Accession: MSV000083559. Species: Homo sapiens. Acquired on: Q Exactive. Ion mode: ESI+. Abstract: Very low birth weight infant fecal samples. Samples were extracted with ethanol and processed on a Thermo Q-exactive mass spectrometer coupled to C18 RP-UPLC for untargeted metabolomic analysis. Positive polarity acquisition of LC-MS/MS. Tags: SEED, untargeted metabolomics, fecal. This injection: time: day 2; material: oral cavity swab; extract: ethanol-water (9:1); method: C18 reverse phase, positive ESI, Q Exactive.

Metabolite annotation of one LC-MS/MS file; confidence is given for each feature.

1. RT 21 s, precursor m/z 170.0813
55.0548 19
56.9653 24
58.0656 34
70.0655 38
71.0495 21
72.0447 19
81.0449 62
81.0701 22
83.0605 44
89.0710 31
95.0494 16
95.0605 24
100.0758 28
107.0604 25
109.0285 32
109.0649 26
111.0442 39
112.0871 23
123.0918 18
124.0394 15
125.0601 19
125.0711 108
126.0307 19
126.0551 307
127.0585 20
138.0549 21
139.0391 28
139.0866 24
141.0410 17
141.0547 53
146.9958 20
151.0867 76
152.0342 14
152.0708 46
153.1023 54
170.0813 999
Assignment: The ion is C8H12NO3+. Confidence 1.00.
Candidates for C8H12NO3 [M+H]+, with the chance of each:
1-(2-hydroxyethyl)-2-methylpyridin-1-ium-3,4-diol, Cc1c(O)c(O)cc[n+]1CCO (31%)
not listed (69%)
Peak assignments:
m/z 55.0548 C4H7+ (loss of C4H5NO3)
m/z 58.0656 C3H8N+ (loss of C5H4O3)
m/z 70.0655 C4H8N+ (loss of C4H4O3)
m/z 71.0495 C4H7O+ (loss of C4H5NO2)
m/z 72.0447 C3H6NO+ (loss of C5H6O2)
m/z 81.0701 C6H9+ (loss of C2H3NO3)
m/z 95.0494 C6H7O+ (loss of C2H5NO2)
m/z 100.0758 C5H10NO+ (loss of C3H2O2)
m/z 109.0285 C6H5O2+ (loss of C2H7NO)
m/z 109.0649 C7H9O+ (loss of CH3NO2)
m/z 111.0442 C6H7O2+ (loss of C2H5NO)
m/z 124.0394 C6H6NO2+ (loss of C2H6O)
m/z 125.0601 C7H9O2+ (loss of CH3NO)
m/z 126.0551 C6H8NO2+ (loss of C2H4O)
m/z 138.0549 C7H8NO2+ (loss of CH4O)
m/z 139.0391 C7H7O3+ (loss of CH5N)
m/z 141.0547 C7H9O3+ (loss of CH3N)
m/z 152.0708 C8H10NO2+ (loss of H2O)
m/z 170.0813 C8H12NO3+ (precursor)

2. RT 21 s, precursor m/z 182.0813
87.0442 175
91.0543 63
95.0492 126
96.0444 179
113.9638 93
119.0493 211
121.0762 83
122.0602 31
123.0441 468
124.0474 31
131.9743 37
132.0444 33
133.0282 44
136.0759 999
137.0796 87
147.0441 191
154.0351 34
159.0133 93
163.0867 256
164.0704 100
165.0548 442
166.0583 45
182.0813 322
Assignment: Level 3: C9H11NO3 | [M+H]+ | Tyrosine or isomer | NC(Cc1ccc(O)cc1)C(=O)O.
Peak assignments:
m/z 91.0543 C7H7+ (loss of C2H5NO3)
m/z 95.0492 C6H7O+ (loss of C3H5NO2)
m/z 119.0493 C8H7O+ (loss of CH5NO2)
m/z 123.0441 C7H7O2+ (loss of C2H5NO)
m/z 136.0759 C8H10NO+ (loss of CH2O2)
m/z 147.0441 C9H7O2+ (loss of H2O + NH3)
m/z 165.0548 C9H9O3+ (loss of NH3)
m/z 182.0813 C9H12NO3+ (precursor)

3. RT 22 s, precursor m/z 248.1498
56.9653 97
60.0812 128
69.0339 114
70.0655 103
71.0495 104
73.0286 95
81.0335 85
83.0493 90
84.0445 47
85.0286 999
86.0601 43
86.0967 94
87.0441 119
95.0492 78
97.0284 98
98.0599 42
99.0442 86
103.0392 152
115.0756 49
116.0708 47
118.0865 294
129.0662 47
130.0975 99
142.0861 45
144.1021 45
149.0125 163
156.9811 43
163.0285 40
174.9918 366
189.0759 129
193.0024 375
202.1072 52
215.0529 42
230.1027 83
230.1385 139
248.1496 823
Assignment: [M+H]+ of CAR 4:0;O, C11H21NO5 (rule-based lipid annotation).
Peak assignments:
m/z 60.0812 C3H10N+ (loss of C8H12O5)
m/z 69.0339 C4H5O+ (loss of C7H17NO4)
m/z 70.0655 C4H8N+ (loss of C7H14O5)
m/z 71.0495 C4H7O+ (loss of C7H15NO4)
m/z 73.0286 C3H5O2+ (loss of C8H17NO3)
m/z 81.0335 C5H5O+ (loss of C6H17NO4)
m/z 83.0493 C5H7O+ (loss of C6H15NO4)
m/z 84.0445 C4H6NO+ (loss of C7H16O4)
m/z 85.0286 C4H5O2+ (loss of C7H17NO3)
m/z 86.0601 C4H8NO+ (loss of C7H14O4)
m/z 86.0967 C5H12N+ (loss of C6H10O5)
m/z 87.0441 C4H7O2+ (loss of C7H15NO3)
m/z 95.0492 C6H7O+ (loss of C5H15NO4)
m/z 97.0284 C5H5O2+ (loss of C6H17NO3)
m/z 98.0599 C5H8NO+ (loss of C6H14O4)
m/z 99.0442 C5H7O2+ (loss of C6H15NO3)
m/z 103.0392 C4H7O3+ (loss of C7H15NO2)
m/z 115.0756 C6H11O2+ (loss of C5H11NO3)
m/z 116.0708 C5H10NO2+ (loss of C6H12O3)
m/z 118.0865 C5H12NO2+ (loss of C6H10O3)
m/z 142.0861 C7H12NO2+ (loss of C4H10O3)
m/z 144.1021 C7H14NO2+ (loss of C4H8O3)
m/z 189.0759 C8H13O5+ (loss of C3H9N)
m/z 202.1072 C9H16NO4+ (loss of C2H6O)
m/z 230.1385 C11H20NO4+ (loss of H2O)
m/z 248.1496 C11H22NO5+ (precursor)

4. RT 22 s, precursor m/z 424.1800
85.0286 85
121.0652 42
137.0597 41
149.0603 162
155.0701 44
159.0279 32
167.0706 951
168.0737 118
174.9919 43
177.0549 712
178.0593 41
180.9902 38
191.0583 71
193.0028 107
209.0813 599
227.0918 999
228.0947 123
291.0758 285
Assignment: The ion is C17H30NO11+. Confidence 1.00.
Peak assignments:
m/z 85.0286 C4H5O2+
m/z 121.0652 C8H9O+
m/z 137.0597 C8H9O2+
m/z 149.0603 C9H9O2+
m/z 155.0701 C8H11O3+
m/z 167.0706 C9H11O3+
m/z 177.0549 C10H9O3+
m/z 209.0813 C11H13O4+
m/z 227.0918 C11H15O5+ (loss of C6H15NO6)
m/z 291.0758 C14H13NO6+•

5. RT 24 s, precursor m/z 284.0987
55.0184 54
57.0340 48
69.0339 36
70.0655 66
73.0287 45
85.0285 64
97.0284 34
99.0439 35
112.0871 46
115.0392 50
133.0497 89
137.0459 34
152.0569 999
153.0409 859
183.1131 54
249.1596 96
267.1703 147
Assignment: Ion C10H14N5O5+, likely [M+H]+ of C10H13N5O5; structure open. Class: Purine nucleosides. Confidence 1.00.
Candidates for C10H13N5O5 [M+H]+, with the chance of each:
Guanosine, Nc1nc2c(ncn2C2OC(CO)C(O)C2O)c(=O)[nH]1 (17%)
not listed (83%)
Peak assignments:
m/z 55.0184 C3H3O+
m/z 57.0340 C3H5O+
m/z 70.0655 C4H8N+
m/z 73.0287 C3H5O2+
m/z 85.0285 C4H5O2+ (loss of C6H9N5O3)
m/z 112.0871 C5H10N3+ (loss of C5H4N2O5)
m/z 115.0392 C5H7O3+ (loss of C5H7N5O2)
m/z 133.0497 C5H9O4+ (loss of C5H5N5O)
m/z 152.0569 C5H6N5O+ (loss of C5H8O4)
m/z 153.0409 C5H5N4O2+ (loss of C5H9NO3)

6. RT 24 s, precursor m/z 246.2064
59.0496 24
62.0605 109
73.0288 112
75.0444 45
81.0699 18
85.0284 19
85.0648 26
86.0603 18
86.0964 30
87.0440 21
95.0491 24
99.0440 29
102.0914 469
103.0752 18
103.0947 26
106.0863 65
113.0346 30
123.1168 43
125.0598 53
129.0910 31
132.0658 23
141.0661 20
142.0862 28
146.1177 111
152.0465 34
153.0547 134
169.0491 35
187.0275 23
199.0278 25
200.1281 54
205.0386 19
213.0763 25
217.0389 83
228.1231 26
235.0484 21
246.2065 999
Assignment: The ion is C13H28NO3+. Confidence 0.92.
Peak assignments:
m/z 59.0496 C3H7O+ (loss of C10H21NO2)
m/z 73.0288 C3H5O2+ (loss of C10H23NO)
m/z 75.0444 C3H7O2+ (loss of C10H21NO)
m/z 85.0284 C4H5O2+ (loss of C9H23NO)
m/z 85.0648 C5H9O+ (loss of C8H19NO2)
m/z 87.0440 C4H7O2+ (loss of C9H21NO)
m/z 95.0491 C6H7O+ (loss of C7H21NO2)
m/z 99.0440 C5H7O2+ (loss of C8H21NO)
m/z 123.1168 C9H15+ (loss of C4H13NO3)
m/z 125.0598 C7H9O2+ (loss of C6H19NO)
m/z 129.0910 C7H13O2+ (loss of C6H15NO)
m/z 246.2065 C13H28NO3+ (precursor)

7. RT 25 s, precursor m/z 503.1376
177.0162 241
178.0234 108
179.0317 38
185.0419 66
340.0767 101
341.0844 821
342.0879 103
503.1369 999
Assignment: Ion C19H28NaO14+, likely [M+Na]+ of C19H28O14; structure open. Confidence 0.99.
Candidates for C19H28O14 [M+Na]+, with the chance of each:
COc1cc(O)cc(OC2OC(CO)C(O)C(O)C2O)c1OC1OC(CO)C(O)C(O)C1O (in silico) (11%)
COc1c(OC2OC(CO)C(O)C(O)C2O)ccc(OC2OC(CO)C(O)C(O)C2O)c1O (in silico) (4%)
COc1cc(OC2OC(CO)C(O)C(O)C2O)cc(O)c1OC1OC(CO)C(O)C(O)C1O (in silico) (4%)
not listed (81%)
Peak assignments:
m/z 177.0162 C7H6NaO4+
m/z 178.0234 C7H7NaO4+•
m/z 179.0317 C7H8NaO4+
m/z 185.0419 C6H10NaO5+
m/z 340.0767 C13H17NaO9+•
m/z 341.0844 C13H18NaO9+ (loss of C6H10O5)
m/z 503.1369 C19H28NaO14+ (precursor)

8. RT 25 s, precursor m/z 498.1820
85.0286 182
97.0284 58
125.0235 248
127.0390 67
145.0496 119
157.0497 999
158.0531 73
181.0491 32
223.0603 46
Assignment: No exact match. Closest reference: Orcinol gentiobioside, Cc1cc(O)cc(OC2OC(COC3OC(CO)C(O)C(O)C3O)C(O)C(O)C2O)c1 ([M+NH4]+ 466.1919), shifted by +31.9898 (+O2). 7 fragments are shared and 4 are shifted. Likely C19H28O14, observed as [M+NH4]+. The scaffold is a hypothesis.
Peak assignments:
m/z 85.0286 C4H5O2+
m/z 97.0284 C5H5O2+
m/z 127.0390 C6H7O3+
m/z 145.0496 C6H9O4+
m/z 157.0497 C7H9O4+
m/z 181.0491 C9H9O4+
m/z 223.0603 C11H11O5+

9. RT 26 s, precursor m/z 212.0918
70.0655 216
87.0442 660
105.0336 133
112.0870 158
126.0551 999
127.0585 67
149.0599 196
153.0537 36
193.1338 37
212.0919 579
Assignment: The ion is C10H14NO4+. Confidence 0.99.
Candidates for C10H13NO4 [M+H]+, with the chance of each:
4-(3-hydroxy-2-methyl-4-oxo-1-pyridinyl)butanoic acid, Cc1c(O)c(=O)ccn1CCCC(=O)O (27%)
not listed (73%)
Peak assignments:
m/z 70.0655 C4H8N+ (loss of C6H6O4)
m/z 87.0442 C4H7O2+ (loss of C6H7NO2)
m/z 105.0336 C7H5O+ (loss of C3H9NO3)
m/z 126.0551 C6H8NO2+ (loss of C4H6O2)
m/z 149.0599 C9H9O2+ (loss of CH5NO2)
m/z 212.0919 C10H14NO4+ (precursor)

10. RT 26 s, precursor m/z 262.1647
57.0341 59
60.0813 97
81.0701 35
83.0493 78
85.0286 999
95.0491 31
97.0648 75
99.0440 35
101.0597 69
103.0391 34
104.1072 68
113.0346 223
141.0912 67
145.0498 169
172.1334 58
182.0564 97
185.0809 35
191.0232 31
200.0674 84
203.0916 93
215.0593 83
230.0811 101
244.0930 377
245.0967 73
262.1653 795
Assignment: Level 3: CAR 5:0;O | C12H23NO5 | [M+H]+.
Peak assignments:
m/z 57.0341 C3H5O+
m/z 60.0813 C3H10N+
m/z 83.0493 C5H7O+ (loss of C7H17NO4)
m/z 85.0286 C4H5O2+ (loss of C8H19NO3)
m/z 97.0648 C6H9O+ (loss of C6H15NO4)
m/z 101.0597 C5H9O2+ (loss of C7H15NO3)
m/z 104.1072 C5H14NO+ (loss of C7H10O4)
m/z 141.0912 C8H13O2+ (loss of C4H11NO3)
m/z 145.0498 C6H9O4+ (loss of C6H15NO)
m/z 172.1334 C9H18NO2+ (loss of C3H6O3)
m/z 203.0916 C9H15O5+ (loss of C3H9N)
m/z 262.1653 C12H24NO5+ (precursor)

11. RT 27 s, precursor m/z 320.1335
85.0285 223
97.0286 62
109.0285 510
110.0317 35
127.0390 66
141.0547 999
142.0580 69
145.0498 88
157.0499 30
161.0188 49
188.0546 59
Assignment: Ion C13H22NO8+, likely [M+NH4]+ of C13H18O8; structure open. Confidence 1.00.
Candidates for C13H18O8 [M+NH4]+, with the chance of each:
Methoxybenzenediol + O-Hex, COc1cc(O)ccc1OC1OC(CO)C(O)C(O)C1O (26%)
COc1cc(O)cc(OC2OC(CO)C(O)C(O)C2O)c1 (13%)
Tachioside, COc1cc(OC2OC(CO)C(O)C(O)C2O)ccc1O (12%)
COc1ccc(O)c(OC2OC(CO)C(O)C(O)C2O)c1 (7%)
COc1c(O)cccc1OC1OC(CO)C(O)C(O)C1O (6%)
not listed (36%)
Peak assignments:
m/z 85.0285 C4H5O2+
m/z 97.0286 C5H5O2+
m/z 109.0285 C6H5O2+
m/z 127.0390 C6H7O3+ (loss of C7H15NO5)
m/z 141.0547 C7H9O3+ (loss of C6H13NO5)
m/z 145.0498 C6H9O4+ (loss of C7H13NO4)
m/z 188.0546 C7H10NO5+ (loss of C6H12O3)

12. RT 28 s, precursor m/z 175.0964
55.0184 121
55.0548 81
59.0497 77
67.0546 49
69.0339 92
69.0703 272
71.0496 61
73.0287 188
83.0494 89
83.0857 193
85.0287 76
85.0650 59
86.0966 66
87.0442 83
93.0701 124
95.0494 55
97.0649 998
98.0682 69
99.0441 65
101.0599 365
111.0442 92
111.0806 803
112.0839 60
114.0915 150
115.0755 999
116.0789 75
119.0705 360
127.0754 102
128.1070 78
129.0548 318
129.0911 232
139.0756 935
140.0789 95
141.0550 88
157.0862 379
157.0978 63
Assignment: The ion is C8H15O4+. Confidence 1.00.
Peak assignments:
m/z 55.0184 C3H3O+ (loss of C5H12O3)
m/z 55.0548 C4H7+ (loss of C4H8O4)
m/z 59.0497 C3H7O+ (loss of C5H8O3)
m/z 67.0546 C5H7+ (loss of C3H8O4)
m/z 69.0339 C4H5O+ (loss of C4H10O3)
m/z 69.0703 C5H9+ (loss of C3H6O4)
m/z 71.0496 C4H7O+ (loss of C4H8O3)
m/z 73.0287 C3H5O2+ (loss of C5H10O2)
m/z 83.0494 C5H7O+ (loss of C3H8O3)
m/z 83.0857 C6H11+ (loss of C2H4O4)
m/z 85.0287 C4H5O2+ (loss of C4H10O2)
m/z 85.0650 C5H9O+ (loss of C3H6O3)
m/z 87.0442 C4H7O2+ (loss of C4H8O2)
m/z 93.0701 C7H9+ (loss of CH6O4)
m/z 95.0494 C6H7O+ (loss of C2H8O3)
m/z 97.0649 C6H9O+ (loss of C2H6O3)
m/z 99.0441 C5H7O2+ (loss of C3H8O2)
m/z 101.0599 C5H9O2+ (loss of C3H6O2)
m/z 111.0442 C6H7O2+ (loss of C2H8O2)
m/z 111.0806 C7H11O+ (loss of CH2O2 + H2O)
m/z 115.0755 C6H11O2+ (loss of C2H4O2)
m/z 119.0705 C5H11O3+ (loss of C3H4O)
m/z 127.0754 C7H11O2+ (loss of CH4O2)
m/z 129.0548 C6H9O3+ (loss of C2H6O)
m/z 129.0911 C7H13O2+ (loss of CH2O2)
m/z 139.0756 C8H11O2+ (loss of 2 H2O)
m/z 141.0550 C7H9O3+ (loss of CH6O)
m/z 157.0862 C8H13O3+ (loss of H2O)

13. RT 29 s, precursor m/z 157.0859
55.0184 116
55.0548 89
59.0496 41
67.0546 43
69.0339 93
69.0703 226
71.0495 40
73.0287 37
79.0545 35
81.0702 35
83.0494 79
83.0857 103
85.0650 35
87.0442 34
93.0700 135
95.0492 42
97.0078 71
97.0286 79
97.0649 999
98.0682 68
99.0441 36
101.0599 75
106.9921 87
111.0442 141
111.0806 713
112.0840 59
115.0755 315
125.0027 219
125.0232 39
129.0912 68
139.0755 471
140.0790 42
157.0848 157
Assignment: The ion is C8H13O3+. Confidence 1.00.
Peak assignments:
m/z 55.0184 C3H3O+ (loss of C5H10O2)
m/z 55.0548 C4H7+ (loss of C4H6O3)
m/z 59.0496 C3H7O+ (loss of C5H6O2)
m/z 67.0546 C5H7+ (loss of C3H6O3)
m/z 69.0339 C4H5O+ (loss of C4H8O2)
m/z 69.0703 C5H9+ (loss of C3H4O3)
m/z 71.0495 C4H7O+ (loss of C4H6O2)
m/z 83.0494 C5H7O+ (loss of C3H6O2)
m/z 83.0857 C6H11+ (loss of C2H2O3)
m/z 93.0700 C7H9+ (loss of CH2O2 + H2O)
m/z 95.0492 C6H7O+ (loss of C2H6O2)
m/z 97.0286 C5H5O2+ (loss of C3H8O)
m/z 97.0649 C6H9O+ (loss of C2H4O2)
m/z 101.0599 C5H9O2+ (loss of C3H4O)
m/z 111.0442 C6H7O2+ (loss of C2H6O)
m/z 111.0806 C7H11O+ (loss of CH2O2)
m/z 115.0755 C6H11O2+ (loss of C2H2O)
m/z 129.0912 C7H13O2+ (loss of CO)
m/z 139.0755 C8H11O2+ (loss of H2O)
m/z 157.0848 C8H13O3+ (precursor)

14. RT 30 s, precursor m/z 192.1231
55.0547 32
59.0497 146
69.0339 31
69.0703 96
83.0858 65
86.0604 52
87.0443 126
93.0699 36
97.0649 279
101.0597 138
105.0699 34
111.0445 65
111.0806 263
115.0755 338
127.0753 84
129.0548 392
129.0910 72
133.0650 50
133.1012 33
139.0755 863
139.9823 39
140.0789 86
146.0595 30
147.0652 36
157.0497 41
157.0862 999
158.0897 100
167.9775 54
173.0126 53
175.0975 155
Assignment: The ion is C8H18NO4+. Confidence 1.00.
Peak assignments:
m/z 59.0497 C3H7O+ (loss of C5H11NO3)
m/z 69.0703 C5H9+ (loss of C3H9NO4)
m/z 83.0858 C6H11+ (loss of C2H7NO4)
m/z 87.0443 C4H7O2+ (loss of C4H11NO2)
m/z 97.0649 C6H9O+ (loss of C2H9NO3)
m/z 101.0597 C5H9O2+ (loss of C3H9NO2)
m/z 111.0445 C6H7O2+ (loss of C2H11NO2)
m/z 111.0806 C7H11O+ (loss of CH7NO3)
m/z 115.0755 C6H11O2+ (loss of C2H7NO2)
m/z 127.0753 C7H11O2+ (loss of CH7NO2)
m/z 129.0548 C6H9O3+ (loss of C2H9NO)
m/z 129.0910 C7H13O2+ (loss of CH5NO2)
m/z 139.0755 C8H11O2+ (loss of 2 H2O + NH3)
m/z 157.0862 C8H13O3+ (loss of H2O + NH3)
m/z 175.0975 C8H15O4+ (loss of NH3)

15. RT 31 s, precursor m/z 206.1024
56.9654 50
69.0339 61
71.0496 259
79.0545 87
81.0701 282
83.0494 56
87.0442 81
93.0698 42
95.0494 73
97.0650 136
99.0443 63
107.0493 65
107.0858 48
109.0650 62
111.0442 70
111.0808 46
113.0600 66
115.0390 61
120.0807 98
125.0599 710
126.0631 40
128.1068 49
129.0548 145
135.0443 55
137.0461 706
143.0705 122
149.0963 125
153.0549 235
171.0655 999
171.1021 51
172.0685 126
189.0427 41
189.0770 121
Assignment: Ion C8H16NO5+, likely [M+NH4]+ of C8H12O5; structure open. Confidence 0.96.
Peak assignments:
m/z 69.0339 C4H5O+ (loss of C4H11NO4)
m/z 71.0496 C4H7O+ (loss of C4H9NO4)
m/z 79.0545 C6H7+ (loss of C2H9NO5)
m/z 81.0701 C6H9+ (loss of C2H7NO5)
m/z 83.0494 C5H7O+ (loss of C3H9NO4)
m/z 87.0442 C4H7O2+ (loss of C4H9NO3)
m/z 93.0698 C7H9+ (loss of CH7NO5)
m/z 95.0494 C6H7O+ (loss of C2H9NO4)
m/z 97.0650 C6H9O+ (loss of C2H7NO4)
m/z 99.0443 C5H7O2+ (loss of C3H9NO3)
m/z 107.0493 C7H7O+ (loss of CH9NO4)
m/z 109.0650 C7H9O+ (loss of CH7NO4)
m/z 111.0442 C6H7O2+ (loss of C2H9NO3)
m/z 111.0808 C7H11O+ (loss of CH5NO4)
m/z 113.0600 C6H9O2+ (loss of C2H7NO3)
m/z 115.0390 C5H7O3+ (loss of C3H9NO2)
m/z 125.0599 C7H9O2+ (loss of CH7NO3)
m/z 129.0548 C6H9O3+ (loss of C2H7NO2)
m/z 135.0443 C8H7O2+ (loss of H9NO3)
m/z 143.0705 C7H11O3+ (loss of CH5NO2)
m/z 153.0549 C8H9O3+ (loss of 2 H2O + NH3)
m/z 171.0655 C8H11O4+ (loss of H2O + NH3)
m/z 189.0770 C8H13O5+ (loss of NH3)

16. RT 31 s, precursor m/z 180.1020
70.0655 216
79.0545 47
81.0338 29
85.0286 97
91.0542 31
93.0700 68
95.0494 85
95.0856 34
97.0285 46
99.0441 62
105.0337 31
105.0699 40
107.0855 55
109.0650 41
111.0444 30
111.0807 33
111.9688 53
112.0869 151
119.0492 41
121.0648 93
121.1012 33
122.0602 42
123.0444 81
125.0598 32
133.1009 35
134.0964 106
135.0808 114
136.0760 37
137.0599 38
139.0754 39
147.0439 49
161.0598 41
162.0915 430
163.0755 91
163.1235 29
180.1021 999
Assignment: The ion is C10H14NO2+. Confidence 0.99.
Peak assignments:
m/z 70.0655 C4H8N+ (loss of C6H6O2)
m/z 79.0545 C6H7+ (loss of C4H7NO2)
m/z 81.0338 C5H5O+ (loss of C5H9NO)
m/z 85.0286 C4H5O2+ (loss of C6H9N)
m/z 91.0542 C7H7+ (loss of C3H7NO2)
m/z 93.0700 C7H9+ (loss of C3H5NO2)
m/z 95.0494 C6H7O+ (loss of C4H7NO)
m/z 95.0856 C7H11+ (loss of C3H3NO2)
m/z 97.0285 C5H5O2+ (loss of C5H9N)
m/z 99.0441 C5H7O2+ (loss of C5H7N)
m/z 105.0337 C7H5O+ (loss of C3H9NO)
m/z 105.0699 C8H9+ (loss of C2H5NO2)
m/z 107.0855 C8H11+ (loss of C2H3NO2)
m/z 109.0650 C7H9O+ (loss of C3H5NO)
m/z 111.0444 C6H7O2+ (loss of C4H7N)
m/z 111.0807 C7H11O+ (loss of C3H3NO)
m/z 119.0492 C8H7O+ (loss of C2H7NO)
m/z 121.0648 C8H9O+ (loss of C2H5NO)
m/z 121.1012 C9H13+ (loss of CHNO2)
m/z 122.0602 C7H8NO+ (loss of C3H6O)
m/z 123.0444 C7H7O2+ (loss of C3H7N)
m/z 125.0598 C7H9O2+ (loss of C3H5N)
m/z 134.0964 C9H12N+ (loss of CH2O2)
m/z 135.0808 C9H11O+ (loss of CH3NO)
m/z 136.0760 C8H10NO+ (loss of C2H4O)
m/z 137.0599 C8H9O2+ (loss of C2H5N)
m/z 139.0754 C8H11O2+ (loss of C2H3N)
m/z 162.0915 C10H12NO+ (loss of H2O)
m/z 163.0755 C10H11O2+ (loss of NH3)
m/z 180.1021 C10H14NO2+ (precursor)

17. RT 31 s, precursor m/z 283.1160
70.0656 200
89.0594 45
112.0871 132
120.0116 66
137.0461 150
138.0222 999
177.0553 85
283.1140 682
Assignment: Unknown.

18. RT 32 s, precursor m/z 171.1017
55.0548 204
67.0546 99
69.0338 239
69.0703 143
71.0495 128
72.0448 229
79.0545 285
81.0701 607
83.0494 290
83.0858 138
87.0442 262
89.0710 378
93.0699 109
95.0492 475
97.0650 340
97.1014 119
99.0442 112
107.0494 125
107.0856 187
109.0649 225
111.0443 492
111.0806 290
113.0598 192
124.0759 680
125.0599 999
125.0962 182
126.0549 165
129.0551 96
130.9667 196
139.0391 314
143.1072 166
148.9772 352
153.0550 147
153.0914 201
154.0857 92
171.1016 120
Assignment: Ion C9H15O3+, likely [M+H]+ of C9H14O3; structure open. Confidence 0.91.
Peak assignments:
m/z 55.0548 C4H7+ (loss of C5H8O3)
m/z 67.0546 C5H7+ (loss of C4H8O3)
m/z 69.0338 C4H5O+ (loss of C5H10O2)
m/z 69.0703 C5H9+ (loss of C4H6O3)
m/z 71.0495 C4H7O+ (loss of C5H8O2)
m/z 79.0545 C6H7+ (loss of C3H8O3)
m/z 81.0701 C6H9+ (loss of C3H6O3)
m/z 83.0494 C5H7O+ (loss of C4H8O2)
m/z 83.0858 C6H11+ (loss of C3H4O3)
m/z 87.0442 C4H7O2+ (loss of C5H8O)
m/z 93.0699 C7H9+ (loss of C2H6O3)
m/z 95.0492 C6H7O+ (loss of C3H8O2)
m/z 97.0650 C6H9O+ (loss of C3H6O2)
m/z 97.1014 C7H13+ (loss of C2H2O3)
m/z 99.0442 C5H7O2+ (loss of C4H8O)
m/z 107.0494 C7H7O+ (loss of C2H8O2)
m/z 107.0856 C8H11+ (loss of CH2O2 + H2O)
m/z 109.0649 C7H9O+ (loss of C2H6O2)
m/z 111.0443 C6H7O2+ (loss of C3H8O)
m/z 111.0806 C7H11O+ (loss of C2H4O2)
m/z 113.0598 C6H9O2+ (loss of C3H6O)
m/z 125.0599 C7H9O2+ (loss of C2H6O)
m/z 125.0962 C8H13O+ (loss of CH2O2)
m/z 129.0551 C6H9O3+ (loss of C3H6)
m/z 143.1072 C8H15O2+ (loss of CO)
m/z 153.0914 C9H13O2+ (loss of H2O)
m/z 171.1016 C9H15O3+ (precursor)
